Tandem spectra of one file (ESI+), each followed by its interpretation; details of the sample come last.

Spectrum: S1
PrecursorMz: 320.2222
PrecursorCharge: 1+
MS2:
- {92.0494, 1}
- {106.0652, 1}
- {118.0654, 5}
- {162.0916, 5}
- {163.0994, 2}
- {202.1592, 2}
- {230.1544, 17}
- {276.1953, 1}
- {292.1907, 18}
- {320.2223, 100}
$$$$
The ion is C19H30NO3+. Estimated probability 1.00. Elutes at 8.9 min.
Fragment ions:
m/z 92.0494 C6H6N+
m/z 106.0652 C7H8N+
m/z 118.0654 C8H8N+
m/z 162.0916 C10H12NO+ loss of C9H18O2
m/z 163.0994 C10H13NO+•
m/z 202.1592 C14H20N+ loss of C5H10O3
m/z 230.1544 C15H20NO+ loss of C4H10O2
m/z 276.1953 C17H26NO2+ loss of C2H4O
m/z 292.1907 C17H26NO3+ loss of C2H4
m/z 320.2223 C19H30NO3+ precursor

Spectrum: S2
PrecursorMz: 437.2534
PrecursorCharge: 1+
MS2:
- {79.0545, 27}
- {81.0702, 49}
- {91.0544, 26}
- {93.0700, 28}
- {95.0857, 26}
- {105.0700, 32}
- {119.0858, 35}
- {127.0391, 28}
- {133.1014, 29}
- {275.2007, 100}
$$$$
The ion is C24H37O7+. Estimated probability 0.93. Elutes at 9.0 min.
Fragment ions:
m/z 79.0545 C6H7+
m/z 81.0702 C6H9+
m/z 91.0544 C7H7+
m/z 93.0700 C7H9+
m/z 95.0857 C7H11+
m/z 105.0700 C8H9+
m/z 119.0858 C9H11+
m/z 127.0391 C6H7O3+
m/z 275.2007 C18H27O2+ loss of C6H10O5

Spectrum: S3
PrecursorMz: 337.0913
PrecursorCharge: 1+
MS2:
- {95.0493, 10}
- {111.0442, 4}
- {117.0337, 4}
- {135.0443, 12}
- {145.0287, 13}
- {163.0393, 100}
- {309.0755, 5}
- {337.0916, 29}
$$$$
Ion C16H17O8+, likely [M+H]+ of C16H16O8; structure open. Estimated probability 0.79. Elutes at 8.6 min.
Chance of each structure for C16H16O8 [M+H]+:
Dactylifric acid, O=C(C=Cc1ccc(O)c(O)c1)OC1C=C(C(=O)O)CC(O)C1O: 0.14
3-Caffeoylquinic acid lactone, O=C(C=Cc1ccc(O)c(O)c1)OC1CC2(O)CC(OC2=O)C1O: 0.09
4-o-caffeoylshikimic acid, O=C(C=Cc1ccc(O)c(O)c1)OC1C(O)C=C(C(=O)O)CC1O: 0.07
O=C(C=Cc1ccc(O)c(O)c1)OC12CC(O)C(O)C(C1)OC2=O: 0.05
other: 0.65
Fragment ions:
m/z 95.0493 C6H7O+
m/z 135.0443 C8H7O2+
m/z 145.0287 C9H5O2+ loss of C7H12O6
m/z 163.0393 C9H7O3+ loss of C7H10O5
m/z 337.0916 C16H17O8+ precursor

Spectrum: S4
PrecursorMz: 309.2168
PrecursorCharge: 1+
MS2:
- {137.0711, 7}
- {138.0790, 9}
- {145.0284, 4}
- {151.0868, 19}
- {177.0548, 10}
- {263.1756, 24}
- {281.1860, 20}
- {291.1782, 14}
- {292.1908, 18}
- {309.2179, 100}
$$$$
Level 4: C17H28N2O3 | [M+H]+. Elutes at 8.5 min.
Fragment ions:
m/z 137.0711 C7H9N2O+ loss of C10H20O2
m/z 138.0790 C7H10N2O+•
m/z 145.0284 C9H5O2+ loss of C8H24N2O
m/z 151.0868 C8H11N2O+ loss of C9H18O2
m/z 263.1756 C15H23N2O2+ loss of C2H6O
m/z 281.1860 C15H25N2O3+ loss of C2H4
m/z 292.1908 C17H26NO3+ loss of NH3
m/z 309.2179 C17H29N2O3+ precursor

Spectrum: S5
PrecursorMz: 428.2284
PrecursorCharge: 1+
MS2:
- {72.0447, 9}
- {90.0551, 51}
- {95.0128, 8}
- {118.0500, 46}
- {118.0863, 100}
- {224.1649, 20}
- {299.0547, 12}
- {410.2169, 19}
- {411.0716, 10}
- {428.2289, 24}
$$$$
Best ion formula, uncertain: C21H34NO8+. Estimated probability 0.76. Elutes at 8.6 min.
Fragment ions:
m/z 72.0447 C3H6NO+
m/z 90.0551 C3H8NO2+
m/z 95.0128 C5H3O2+
m/z 118.0500 C4H8NO3+
m/z 118.0863 C5H12NO2+
m/z 224.1649 C13H22NO2+
m/z 410.2169 C21H32NO7+ loss of H2O
m/z 428.2289 C21H34NO8+ precursor

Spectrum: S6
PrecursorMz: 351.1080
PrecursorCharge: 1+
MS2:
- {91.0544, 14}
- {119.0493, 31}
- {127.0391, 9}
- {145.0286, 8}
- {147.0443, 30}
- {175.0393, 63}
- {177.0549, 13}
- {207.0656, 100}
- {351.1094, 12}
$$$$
The ion is C17H19O8+. Estimated probability 1.00. Elutes at 9.1 min.
Fragment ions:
m/z 91.0544 C7H7+
m/z 119.0493 C8H7O+
m/z 127.0391 C6H7O3+
m/z 145.0286 C9H5O2+
m/z 147.0443 C9H7O2+
m/z 175.0393 C10H7O3+ loss of C7H12O5
m/z 177.0549 C10H9O3+ loss of C7H10O5
m/z 207.0656 C11H11O4+ loss of C6H8O4
m/z 351.1094 C17H19O8+ precursor

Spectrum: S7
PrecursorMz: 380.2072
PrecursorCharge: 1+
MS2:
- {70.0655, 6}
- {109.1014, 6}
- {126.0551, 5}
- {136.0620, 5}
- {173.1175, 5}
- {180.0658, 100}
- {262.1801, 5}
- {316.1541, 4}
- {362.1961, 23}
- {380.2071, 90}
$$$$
Ion C20H30NO6+, likely [M+H]+ of C20H29NO6; structure open. Estimated probability 0.83. Elutes at 8.9 min.
Chance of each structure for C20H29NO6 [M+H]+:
Homoharzianic acid, CCCC=CC=CC(O)=C1C(=O)C(CC(O)(C(=O)O)C(C)CC)N(C)C1=O: 0.12
O=C(O)CCCCCCCCCCCC(=O)Nc1ccc(O)c(C(=O)O)c1 (in silico): 0.09
other: 0.79
Fragment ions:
m/z 70.0655 C4H8N+
m/z 109.1014 C8H13+
m/z 126.0551 C6H8NO2+
m/z 173.1175 C9H17O3+
m/z 180.0658 C9H10NO3+
m/z 262.1801 C16H24NO2+ loss of C4H6O4
m/z 362.1961 C20H28NO5+ loss of H2O
m/z 380.2071 C20H30NO6+ precursor

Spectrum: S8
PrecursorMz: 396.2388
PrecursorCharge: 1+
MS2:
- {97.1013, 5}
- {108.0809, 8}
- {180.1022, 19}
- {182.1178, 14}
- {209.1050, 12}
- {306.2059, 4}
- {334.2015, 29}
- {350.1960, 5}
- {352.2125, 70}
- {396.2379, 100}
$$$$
Best ion formula, uncertain: C21H34NO6+. Estimated probability 0.63. Elutes at 8.6 min.
Fragment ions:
m/z 97.1013 C7H13+
m/z 108.0809 C7H10N+
m/z 180.1022 C10H14NO2+
m/z 182.1178 C10H16NO2+
m/z 209.1050 C11H15NO3+•
m/z 306.2059 C18H28NO3+ loss of C3H6O3
m/z 334.2015 C19H28NO4+ loss of C2H6O2
m/z 350.1960 C19H28NO5+ loss of C2H6O
m/z 352.2125 C19H30NO5+ loss of C2H4O
m/z 396.2379 C21H34NO6+ precursor

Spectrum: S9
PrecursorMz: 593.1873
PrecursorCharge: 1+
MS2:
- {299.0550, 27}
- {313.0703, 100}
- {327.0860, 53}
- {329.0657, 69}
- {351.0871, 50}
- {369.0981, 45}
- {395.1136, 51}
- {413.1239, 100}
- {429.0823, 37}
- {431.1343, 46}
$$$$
The ion is C28H33O14+. Estimated probability 1.00. Elutes at 8.8 min.
Fragment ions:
m/z 299.0550 C16H11O6+
m/z 313.0703 C17H13O6+
m/z 327.0860 C18H15O6+
m/z 329.0657 C17H13O7+
m/z 351.0871 C20H15O6+
m/z 369.0981 C20H17O7+
m/z 395.1136 C22H19O7+ loss of C6H14O7
m/z 413.1239 C22H21O8+ loss of C6H12O6
m/z 429.0823 C21H17O10+ loss of C7H16O4
m/z 431.1343 C22H23O9+ loss of C6H10O5

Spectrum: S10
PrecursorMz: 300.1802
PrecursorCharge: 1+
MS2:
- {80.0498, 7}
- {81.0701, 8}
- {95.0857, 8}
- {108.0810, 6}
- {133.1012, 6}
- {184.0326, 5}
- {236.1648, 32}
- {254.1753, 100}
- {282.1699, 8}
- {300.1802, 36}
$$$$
The ion is C15H26NO5+. Estimated probability 0.99. Elutes at 8.5 min.
Fragment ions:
m/z 80.0498 C5H6N+
m/z 81.0701 C6H9+
m/z 95.0857 C7H11+
m/z 108.0810 C7H10N+ loss of C8H16O5
m/z 236.1648 C14H22NO2+ loss of CH2O2 + H2O
m/z 254.1753 C14H24NO3+ loss of CH2O2
m/z 282.1699 C15H24NO4+ loss of H2O
m/z 300.1802 C15H26NO5+ precursor

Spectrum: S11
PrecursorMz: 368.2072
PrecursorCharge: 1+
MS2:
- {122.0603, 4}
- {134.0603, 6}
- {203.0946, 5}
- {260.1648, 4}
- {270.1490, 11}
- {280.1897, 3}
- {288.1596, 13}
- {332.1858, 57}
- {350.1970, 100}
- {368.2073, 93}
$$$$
Ion C19H30NO6+, likely [M+H]+ of C19H29NO6; structure open. Estimated probability 0.93. Elutes at 8.4 min.
Fragment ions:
m/z 134.0603 C8H8NO+
m/z 260.1648 C16H22NO2+ loss of C3H8O4
m/z 270.1490 C17H20NO2+ loss of C2H10O4
m/z 288.1596 C17H22NO3+ loss of C2H8O3
m/z 332.1858 C19H26NO4+ loss of 2 H2O
m/z 350.1970 C19H28NO5+ loss of H2O
m/z 368.2073 C19H30NO6+ precursor

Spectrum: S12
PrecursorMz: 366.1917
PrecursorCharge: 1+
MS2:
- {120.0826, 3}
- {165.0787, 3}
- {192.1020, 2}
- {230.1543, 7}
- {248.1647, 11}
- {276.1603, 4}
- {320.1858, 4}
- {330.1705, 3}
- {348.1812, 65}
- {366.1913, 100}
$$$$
The ion is C19H28NO6+. Estimated probability 0.97. Elutes at 8.8 min.
Fragment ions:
m/z 230.1543 C15H20NO+ loss of C4H8O5
m/z 248.1647 C15H22NO2+ loss of C4H6O4
m/z 276.1603 C16H22NO3+ loss of C3H6O3
m/z 320.1858 C18H26NO4+ loss of CH2O2
m/z 330.1705 C19H24NO4+ loss of 2 H2O
m/z 348.1812 C19H26NO5+ loss of H2O
m/z 366.1913 C19H28NO6+ precursor

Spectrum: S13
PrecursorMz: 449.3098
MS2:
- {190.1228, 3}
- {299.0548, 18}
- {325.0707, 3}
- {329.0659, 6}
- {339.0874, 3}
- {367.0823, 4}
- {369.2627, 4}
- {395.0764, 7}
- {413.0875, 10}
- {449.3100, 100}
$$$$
Unassigned. Elutes at 9.0 min.

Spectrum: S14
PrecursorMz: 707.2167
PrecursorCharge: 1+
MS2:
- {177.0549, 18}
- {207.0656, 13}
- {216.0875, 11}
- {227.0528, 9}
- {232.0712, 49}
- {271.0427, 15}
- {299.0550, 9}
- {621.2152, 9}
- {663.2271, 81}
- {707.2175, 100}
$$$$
Ion C31H40NaO17+, likely [M+Na]+ of C31H40O17; structure open. Estimated probability 0.98. Elutes at 9.1 min.
Fragment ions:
m/z 177.0549 C10H9O3+
m/z 207.0656 C11H11O4+
m/z 227.0528 C8H12NaO6+
m/z 232.0712 C11H13NaO4+•
m/z 271.0427 C9H12NaO8+
m/z 299.0550 C16H11O6+
m/z 621.2152 C28H38NaO14+ loss of C3H2O3
m/z 663.2271 C30H40NaO15+ loss of CO2
m/z 707.2175 C31H40NaO17+ precursor

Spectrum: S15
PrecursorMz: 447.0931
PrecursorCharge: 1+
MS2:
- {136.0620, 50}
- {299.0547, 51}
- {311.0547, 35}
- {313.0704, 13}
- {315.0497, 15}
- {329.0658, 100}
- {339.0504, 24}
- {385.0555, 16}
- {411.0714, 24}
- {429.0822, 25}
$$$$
The ion is C21H19O11+. Estimated probability 1.00. Elutes at 8.8 min.
Fragment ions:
m/z 299.0547 C16H11O6+ loss of C5H8O5
m/z 311.0547 C17H11O6+ loss of C4H8O5
m/z 313.0704 C17H13O6+ loss of C4H6O5
m/z 315.0497 C16H11O7+ loss of C5H8O4
m/z 329.0658 C17H13O7+ loss of C4H6O4
m/z 339.0504 C18H11O7+ loss of C3H8O4
m/z 385.0555 C19H13O9+ loss of C2H6O2
m/z 411.0714 C21H15O9+ loss of 2 H2O
m/z 429.0822 C21H17O10+ loss of H2O

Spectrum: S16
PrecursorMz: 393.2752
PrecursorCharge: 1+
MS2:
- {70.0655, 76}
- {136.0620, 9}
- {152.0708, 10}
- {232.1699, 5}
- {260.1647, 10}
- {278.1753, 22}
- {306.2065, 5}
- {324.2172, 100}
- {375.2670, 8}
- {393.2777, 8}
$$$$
Ion C22H37N2O4+, likely [M+H]+ of C22H36N2O4; structure open. Estimated probability 0.96. Elutes at 8.7 min.
Fragment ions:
m/z 70.0655 C4H8N+
m/z 152.0708 C8H10NO2+
m/z 232.1699 C15H22NO+ loss of C7H15NO3
m/z 260.1647 C16H22NO2+ loss of C6H15NO2
m/z 278.1753 C16H24NO3+ loss of C6H13NO
m/z 306.2065 C18H28NO3+ loss of C4H9NO
m/z 324.2172 C18H30NO4+ loss of C4H7N
m/z 393.2777 C22H37N2O4+ precursor

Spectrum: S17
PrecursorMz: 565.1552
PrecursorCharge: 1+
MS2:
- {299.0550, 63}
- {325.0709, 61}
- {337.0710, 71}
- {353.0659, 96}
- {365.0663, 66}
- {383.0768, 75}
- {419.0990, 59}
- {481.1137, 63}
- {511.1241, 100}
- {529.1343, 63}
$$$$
Ion C26H29O14+, likely [M+H]+ of C26H28O14; structure open. Estimated probability 0.97. Elutes at 8.5 min.
Fragment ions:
m/z 299.0550 C16H11O6+
m/z 325.0709 C18H13O6+
m/z 337.0710 C19H13O6+
m/z 353.0659 C19H13O7+
m/z 383.0768 C20H15O8+ loss of C6H14O6
m/z 419.0990 C20H19O10+ loss of C6H10O4
m/z 481.1137 C25H21O10+ loss of CH8O4
m/z 511.1241 C26H23O11+ loss of 3 H2O
m/z 529.1343 C26H25O12+ loss of 2 H2O

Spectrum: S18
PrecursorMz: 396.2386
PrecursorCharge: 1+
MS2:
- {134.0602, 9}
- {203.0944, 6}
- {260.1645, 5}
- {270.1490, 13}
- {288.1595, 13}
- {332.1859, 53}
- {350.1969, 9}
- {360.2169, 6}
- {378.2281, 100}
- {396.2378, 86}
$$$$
The ion is C21H34NO6+. Estimated probability 0.92. Elutes at 9.0 min.
Fragment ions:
m/z 134.0602 C8H8NO+
m/z 260.1645 C16H22NO2+ loss of C5H12O4
m/z 332.1859 C19H26NO4+ loss of C2H8O2
m/z 350.1969 C19H28NO5+ loss of C2H6O
m/z 360.2169 C21H30NO4+ loss of 2 H2O
m/z 378.2281 C21H32NO5+ loss of H2O
m/z 396.2378 C21H34NO6+ precursor

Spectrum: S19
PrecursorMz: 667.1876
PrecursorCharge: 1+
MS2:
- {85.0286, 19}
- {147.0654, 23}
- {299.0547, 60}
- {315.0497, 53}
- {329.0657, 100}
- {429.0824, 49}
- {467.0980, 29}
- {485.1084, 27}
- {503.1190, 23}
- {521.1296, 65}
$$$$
Ion C30H35O17+, likely [M+H]+ of C30H34O17; structure open. Estimated probability 0.99. Elutes at 8.7 min.
Fragment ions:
m/z 85.0286 C4H5O2+
m/z 147.0654 C6H11O4+
m/z 299.0547 C16H11O6+
m/z 315.0497 C16H11O7+
m/z 329.0657 C17H13O7+
m/z 429.0824 C21H17O10+
m/z 485.1084 C24H21O11+ loss of C6H14O6
m/z 503.1190 C24H23O12+ loss of C6H12O5
m/z 521.1296 C24H25O13+ loss of C6H10O4

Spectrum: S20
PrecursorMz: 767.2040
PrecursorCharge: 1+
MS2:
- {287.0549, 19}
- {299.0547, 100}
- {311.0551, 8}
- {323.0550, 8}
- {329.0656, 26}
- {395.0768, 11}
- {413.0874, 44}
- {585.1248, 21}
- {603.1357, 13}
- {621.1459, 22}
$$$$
Ion C34H39O20+, likely [M+H]+ of C34H38O20; structure open. Estimated probability 0.94. Elutes at 8.9 min.
Fragment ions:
m/z 287.0549 C15H11O6+
m/z 299.0547 C16H11O6+
m/z 311.0551 C17H11O6+
m/z 323.0550 C18H11O6+
m/z 329.0656 C17H13O7+
m/z 395.0768 C21H15O8+
m/z 413.0874 C21H17O9+
m/z 585.1248 C28H25O14+ loss of C6H14O6
m/z 603.1357 C28H27O15+ loss of C6H12O5
m/z 621.1459 C28H29O16+ loss of C6H10O4

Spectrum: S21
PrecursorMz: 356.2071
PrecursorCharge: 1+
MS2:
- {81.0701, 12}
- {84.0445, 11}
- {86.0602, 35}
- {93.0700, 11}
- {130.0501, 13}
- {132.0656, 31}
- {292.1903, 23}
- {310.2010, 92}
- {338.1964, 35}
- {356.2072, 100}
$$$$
The ion is C18H30NO6+. Estimated probability 1.00. Elutes at 8.8 min.
Fragment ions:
m/z 81.0701 C6H9+
m/z 84.0445 C4H6NO+
m/z 86.0602 C4H8NO+
m/z 93.0700 C7H9+
m/z 130.0501 C5H8NO3+
m/z 132.0656 C5H10NO3+
m/z 292.1903 C17H26NO3+ loss of CH2O2 + H2O
m/z 310.2010 C17H28NO4+ loss of CH2O2
m/z 338.1964 C18H28NO5+ loss of H2O
m/z 356.2072 C18H30NO6+ precursor

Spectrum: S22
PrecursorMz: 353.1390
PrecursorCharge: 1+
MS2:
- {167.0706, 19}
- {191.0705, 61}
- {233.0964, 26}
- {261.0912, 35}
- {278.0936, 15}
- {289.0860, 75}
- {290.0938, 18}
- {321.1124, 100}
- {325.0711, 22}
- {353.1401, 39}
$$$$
The ion is C21H21O5+. Estimated probability 1.00. Elutes at 9.0 min.
Fragment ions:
m/z 167.0706 C9H11O3+ loss of C12H10O2
m/z 191.0705 C11H11O3+ loss of C10H10O2
m/z 233.0964 C17H13O+ loss of C4H8O4
m/z 261.0912 C18H13O2+ loss of C3H8O3
m/z 278.0936 C18H14O3+•
m/z 289.0860 C19H13O3+ loss of C2H8O2
m/z 290.0938 C19H14O3+•
m/z 321.1124 C20H17O4+ loss of CH4O
m/z 353.1401 C21H21O5+ precursor

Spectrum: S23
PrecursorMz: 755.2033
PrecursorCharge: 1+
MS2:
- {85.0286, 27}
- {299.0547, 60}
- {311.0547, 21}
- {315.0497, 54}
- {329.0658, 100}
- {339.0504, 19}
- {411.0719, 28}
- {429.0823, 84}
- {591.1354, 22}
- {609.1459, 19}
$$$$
Ion C33H39O20+, likely [M+H]+ of C33H38O20; structure open. Estimated probability 0.98. Elutes at 8.5 min.
Fragment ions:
m/z 85.0286 C4H5O2+
m/z 299.0547 C16H11O6+
m/z 311.0547 C17H11O6+
m/z 315.0497 C16H11O7+
m/z 329.0658 C17H13O7+
m/z 339.0504 C18H11O7+
m/z 411.0719 C21H15O9+
m/z 429.0823 C21H17O10+
m/z 591.1354 C27H27O15+ loss of C6H12O5
m/z 609.1459 C27H29O16+ loss of C6H10O4

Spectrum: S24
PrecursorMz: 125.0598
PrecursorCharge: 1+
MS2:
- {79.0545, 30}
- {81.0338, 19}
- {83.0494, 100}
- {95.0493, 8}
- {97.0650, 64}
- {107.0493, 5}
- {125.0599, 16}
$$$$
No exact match. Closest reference: Benzyl alcohol, OCc1ccccc1 ([M+H]+ 109.0648), shifted by +15.9949 (+O). So [M+H]+ of C7H8O2. Reads as an extra oxygen (hydroxylated or oxidized form). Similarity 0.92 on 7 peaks. Elutes at 8.6 min.
Fragment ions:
m/z 79.0545 C6H7+ loss of CH2O2
m/z 81.0338 C5H5O+ loss of C2H4O
m/z 83.0494 C5H7O+ loss of C2H2O
m/z 95.0493 C6H7O+ loss of CH2O
m/z 97.0650 C6H9O+ loss of CO
m/z 107.0493 C7H7O+ loss of H2O
m/z 125.0599 C7H9O2+ precursor

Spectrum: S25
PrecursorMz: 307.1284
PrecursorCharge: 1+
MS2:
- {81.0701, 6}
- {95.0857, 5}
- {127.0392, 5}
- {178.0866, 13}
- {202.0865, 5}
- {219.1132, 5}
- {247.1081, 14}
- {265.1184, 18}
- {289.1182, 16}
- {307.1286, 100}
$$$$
The ion is C15H19N2O5+. Estimated probability 0.98. Elutes at 8.6 min.
Fragment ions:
m/z 81.0701 C6H9+
m/z 95.0857 C7H11+
m/z 127.0392 C6H7O3+ loss of C9H12N2O2
m/z 178.0866 C10H12NO2+ loss of C5H7NO3
m/z 202.0865 C12H12NO2+ loss of C3H7NO3
m/z 219.1132 C12H15N2O2+ loss of C3H4O3
m/z 247.1081 C13H15N2O3+ loss of C2H4O2
m/z 265.1184 C13H17N2O4+ loss of C2H2O
m/z 289.1182 C15H17N2O4+ loss of H2O
m/z 307.1286 C15H19N2O5+ precursor

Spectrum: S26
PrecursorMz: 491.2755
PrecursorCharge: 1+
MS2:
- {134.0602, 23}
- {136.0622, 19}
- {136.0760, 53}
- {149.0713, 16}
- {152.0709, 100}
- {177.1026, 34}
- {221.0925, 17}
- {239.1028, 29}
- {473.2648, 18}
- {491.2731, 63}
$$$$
The ion is C26H39N2O7+. Estimated probability 0.97. Elutes at 9.0 min.
Fragment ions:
m/z 134.0602 C8H8NO+
m/z 136.0760 C8H10NO+
m/z 149.0713 C8H9N2O+
m/z 152.0709 C8H10NO2+
m/z 177.1026 C10H13N2O+
m/z 221.0925 C11H13N2O3+
m/z 239.1028 C11H15N2O4+
m/z 473.2648 C26H37N2O6+ loss of H2O
m/z 491.2731 C26H39N2O7+ precursor

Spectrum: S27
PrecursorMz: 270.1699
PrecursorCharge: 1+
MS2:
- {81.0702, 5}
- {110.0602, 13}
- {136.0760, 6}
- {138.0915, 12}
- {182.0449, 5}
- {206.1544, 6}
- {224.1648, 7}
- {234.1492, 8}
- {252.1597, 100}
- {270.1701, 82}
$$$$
The ion is C14H24NO4+. Estimated probability 0.99. Elutes at 8.8 min.
Chance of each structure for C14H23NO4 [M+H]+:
O=C(O)CCCCCCCC(=O)C=CC=NCCO: 0.10
other: 0.90
Fragment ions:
m/z 81.0702 C6H9+ loss of C8H15NO4
m/z 110.0602 C6H8NO+ loss of C8H16O3
m/z 136.0760 C8H10NO+ loss of C6H14O3
m/z 138.0915 C8H12NO+ loss of C6H12O3
m/z 206.1544 C13H20NO+ loss of CH2O2 + H2O
m/z 224.1648 C13H22NO2+ loss of CH2O2
m/z 234.1492 C14H20NO2+ loss of 2 H2O
m/z 252.1597 C14H22NO3+ loss of H2O
m/z 270.1701 C14H24NO4+ precursor

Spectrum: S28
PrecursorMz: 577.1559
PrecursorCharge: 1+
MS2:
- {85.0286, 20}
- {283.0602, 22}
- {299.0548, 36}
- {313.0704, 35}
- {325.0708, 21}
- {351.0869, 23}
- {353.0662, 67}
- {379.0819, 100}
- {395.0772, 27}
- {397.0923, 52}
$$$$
Level 4: C27H28O14 | [M+H]+. Elutes at 8.5 min.
Fragment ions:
m/z 85.0286 C4H5O2+
m/z 283.0602 C16H11O5+
m/z 299.0548 C16H11O6+
m/z 313.0704 C17H13O6+
m/z 325.0708 C18H13O6+
m/z 351.0869 C20H15O6+
m/z 353.0662 C19H13O7+
m/z 379.0819 C21H15O7+ loss of C6H14O7
m/z 395.0772 C21H15O8+ loss of C6H14O6
m/z 397.0923 C21H17O8+ loss of C6H12O6

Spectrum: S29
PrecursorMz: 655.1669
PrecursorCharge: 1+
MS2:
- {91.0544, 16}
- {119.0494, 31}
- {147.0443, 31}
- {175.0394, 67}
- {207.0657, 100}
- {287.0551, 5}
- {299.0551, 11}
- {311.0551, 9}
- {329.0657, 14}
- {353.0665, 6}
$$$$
Ion C32H31O15+, likely [M+H]+ of C32H30O15; structure open. Estimated probability 0.97. Elutes at 9.0 min.
Chance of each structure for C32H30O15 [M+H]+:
COc1cc(C=CC(=O)OC2C(c3c(O)cc4oc(-c5ccc(O)c(O)c5)cc(=O)c4c3O)OC(CO)C(O)C2O)cc(OC)c1O (in silico): 0.16
COc1cc(C=CC(=O)Oc2cc3oc(-c4ccc(O)c(O)c4)cc(=O)c3c(O)c2C2OC(CO)C(O)C(O)C2O)cc(OC)c1O (in silico): 0.05
other: 0.79
Fragment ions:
m/z 91.0544 C7H7+
m/z 119.0494 C8H7O+
m/z 147.0443 C9H7O2+
m/z 175.0394 C10H7O3+
m/z 207.0657 C11H11O4+
m/z 287.0551 C15H11O6+
m/z 299.0551 C16H11O6+
m/z 311.0551 C17H11O6+
m/z 329.0657 C17H13O7+
m/z 353.0665 C19H13O7+

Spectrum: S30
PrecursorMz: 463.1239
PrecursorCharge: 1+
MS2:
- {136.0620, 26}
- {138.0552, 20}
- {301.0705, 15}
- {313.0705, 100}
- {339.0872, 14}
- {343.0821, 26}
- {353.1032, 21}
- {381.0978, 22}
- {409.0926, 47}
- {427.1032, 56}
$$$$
The ion is C22H23O11+. Class: Flavonoids. Estimated probability 1.00. Elutes at 9.0 min.
Fragment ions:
m/z 301.0705 C16H13O6+ loss of C6H10O5
m/z 313.0705 C17H13O6+ loss of C5H10O5
m/z 339.0872 C19H15O6+ loss of C3H8O5
m/z 343.0821 C18H15O7+ loss of C4H8O4
m/z 353.1032 C20H17O6+ loss of C2H6O5
m/z 381.0978 C21H17O7+ loss of CH6O4
m/z 409.0926 C22H17O8+ loss of 3 H2O
m/z 427.1032 C22H19O9+ loss of 2 H2O

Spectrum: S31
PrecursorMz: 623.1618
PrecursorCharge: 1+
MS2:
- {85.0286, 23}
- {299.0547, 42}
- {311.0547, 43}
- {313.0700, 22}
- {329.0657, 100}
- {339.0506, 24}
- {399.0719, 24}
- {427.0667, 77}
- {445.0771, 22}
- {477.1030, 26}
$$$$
Ion C28H31O16+, likely [M+H]+ of C28H30O16; structure open. Estimated probability 1.00. Elutes at 8.9 min.
Fragment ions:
m/z 85.0286 C4H5O2+
m/z 299.0547 C16H11O6+
m/z 311.0547 C17H11O6+
m/z 313.0700 C17H13O6+
m/z 329.0657 C17H13O7+
m/z 339.0506 C18H11O7+
m/z 399.0719 C20H15O9+
m/z 427.0667 C21H15O10+ loss of C7H16O6
m/z 445.0771 C21H17O11+ loss of C7H14O5
m/z 477.1030 C22H21O12+ loss of C6H10O4

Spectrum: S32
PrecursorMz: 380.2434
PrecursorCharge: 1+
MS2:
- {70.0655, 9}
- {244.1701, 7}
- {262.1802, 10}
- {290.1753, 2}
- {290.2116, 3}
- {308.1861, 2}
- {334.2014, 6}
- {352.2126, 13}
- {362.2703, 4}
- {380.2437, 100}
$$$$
The ion is C21H34NO5+. Estimated probability 0.99. Elutes at 8.8 min.
Fragment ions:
m/z 70.0655 C4H8N+
m/z 244.1701 C16H22NO+ loss of C5H12O4
m/z 262.1802 C16H24NO2+ loss of C5H10O3
m/z 290.1753 C17H24NO3+ loss of C4H10O2
m/z 290.2116 C18H28NO2+ loss of C3H6O3
m/z 308.1861 C17H26NO4+ loss of C4H8O
m/z 334.2014 C19H28NO4+ loss of C2H6O
m/z 352.2126 C19H30NO5+ loss of C2H4
m/z 380.2437 C21H34NO5+ precursor

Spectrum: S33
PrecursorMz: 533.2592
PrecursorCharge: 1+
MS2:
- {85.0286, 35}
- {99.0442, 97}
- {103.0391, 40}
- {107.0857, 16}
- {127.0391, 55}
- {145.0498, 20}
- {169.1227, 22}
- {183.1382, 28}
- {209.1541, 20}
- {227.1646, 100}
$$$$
The ion is C25H41O12+. Estimated probability 0.99. Elutes at 8.8 min.
Fragment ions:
m/z 85.0286 C4H5O2+
m/z 99.0442 C5H7O2+
m/z 103.0391 C4H7O3+
m/z 107.0857 C8H11+
m/z 127.0391 C6H7O3+
m/z 145.0498 C6H9O4+
m/z 169.1227 C10H17O2+
m/z 183.1382 C11H19O2+
m/z 209.1541 C13H21O2+
m/z 227.1646 C13H23O3+

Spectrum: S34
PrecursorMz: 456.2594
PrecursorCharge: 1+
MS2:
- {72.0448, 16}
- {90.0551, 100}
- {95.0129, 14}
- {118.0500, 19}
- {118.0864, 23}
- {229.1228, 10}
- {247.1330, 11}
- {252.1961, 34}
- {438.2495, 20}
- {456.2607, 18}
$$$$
Best ion formula, uncertain: C23H38NO8+. Estimated probability 0.77. Elutes at 9.1 min.
Fragment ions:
m/z 72.0448 C3H6NO+
m/z 90.0551 C3H8NO2+
m/z 95.0129 C5H3O2+
m/z 118.0500 C4H8NO3+
m/z 118.0864 C5H12NO2+
m/z 229.1228 C15H17O2+
m/z 247.1330 C15H19O3+
m/z 252.1961 C15H26NO2+
m/z 438.2495 C23H36NO7+ loss of H2O
m/z 456.2607 C23H38NO8+ precursor

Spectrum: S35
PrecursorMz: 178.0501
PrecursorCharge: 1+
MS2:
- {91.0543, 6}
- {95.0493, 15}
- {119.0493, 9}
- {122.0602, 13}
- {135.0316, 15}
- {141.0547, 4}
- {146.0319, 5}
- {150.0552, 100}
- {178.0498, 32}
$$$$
Ion C9H8NO3+, likely [M+H]+ of C9H7NO3; structure open. Estimated probability 0.80. Elutes at 8.6 min.
Chance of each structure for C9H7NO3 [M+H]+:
5-Methoxyisatin, COc1ccc2c(c1)C(=O)C(=O)N2: 0.18
other: 0.82
Fragment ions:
m/z 91.0543 C7H7+ loss of C2HNO3
m/z 95.0493 C6H7O+ loss of C3HNO2
m/z 119.0493 C8H7O+ loss of CHNO2
m/z 122.0602 C7H8NO+ loss of C2O2
m/z 135.0316 C7H5NO2+•
m/z 150.0552 C8H8NO2+ loss of CO
m/z 178.0498 C9H8NO3+ precursor

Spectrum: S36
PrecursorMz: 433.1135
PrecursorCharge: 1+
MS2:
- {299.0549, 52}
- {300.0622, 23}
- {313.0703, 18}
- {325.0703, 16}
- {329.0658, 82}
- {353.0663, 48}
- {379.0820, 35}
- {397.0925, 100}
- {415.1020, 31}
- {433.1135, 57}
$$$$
The ion is C21H21O10+. Estimated probability 1.00. Elutes at 9.1 min.
Fragment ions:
m/z 299.0549 C16H11O6+ loss of C5H10O4
m/z 300.0622 C16H12O6+•
m/z 313.0703 C17H13O6+ loss of C4H8O4
m/z 325.0703 C18H13O6+ loss of C3H8O4
m/z 329.0658 C17H13O7+ loss of C4H8O3
m/z 353.0663 C19H13O7+ loss of C2H8O3
m/z 379.0820 C21H15O7+ loss of 3 H2O
m/z 397.0925 C21H17O8+ loss of 2 H2O
m/z 415.1020 C21H19O9+ loss of H2O
m/z 433.1135 C21H21O10+ precursor

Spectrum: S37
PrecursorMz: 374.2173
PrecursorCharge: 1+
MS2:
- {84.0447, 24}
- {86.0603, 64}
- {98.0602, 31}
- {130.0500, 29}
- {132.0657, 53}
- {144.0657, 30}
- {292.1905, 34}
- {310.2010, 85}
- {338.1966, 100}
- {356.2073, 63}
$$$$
The ion is C18H32NO7+. Estimated probability 0.99. Elutes at 8.8 min.
Fragment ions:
m/z 84.0447 C4H6NO+
m/z 86.0603 C4H8NO+
m/z 98.0602 C5H8NO+
m/z 130.0500 C5H8NO3+
m/z 132.0657 C5H10NO3+
m/z 144.0657 C6H10NO3+
m/z 292.1905 C17H26NO3+ loss of CH6O4
m/z 310.2010 C17H28NO4+ loss of CH2O2 + H2O
m/z 338.1966 C18H28NO5+ loss of 2 H2O
m/z 356.2073 C18H30NO6+ loss of H2O

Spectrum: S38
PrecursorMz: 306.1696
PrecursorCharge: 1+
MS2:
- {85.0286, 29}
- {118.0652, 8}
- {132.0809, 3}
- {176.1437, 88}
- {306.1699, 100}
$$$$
The ion is C17H24NO4+. Estimated probability 0.99. Elutes at 8.8 min.
Fragment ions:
m/z 85.0286 C4H5O2+
m/z 118.0652 C8H8N+ loss of C9H16O4
m/z 176.1437 C12H18N+ loss of C5H6O4
m/z 306.1699 C17H24NO4+ precursor

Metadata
Study organism: Solanum lycopersicum
MS platform: Q Exactive
Preparation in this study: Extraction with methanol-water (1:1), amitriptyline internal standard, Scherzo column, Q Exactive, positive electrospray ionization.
This injection: extract: methanol-water (1:1); method: Scherzo column, positive ESI, Q Exactive; material: soil
Study: Tomato Endophyte Positive Mode
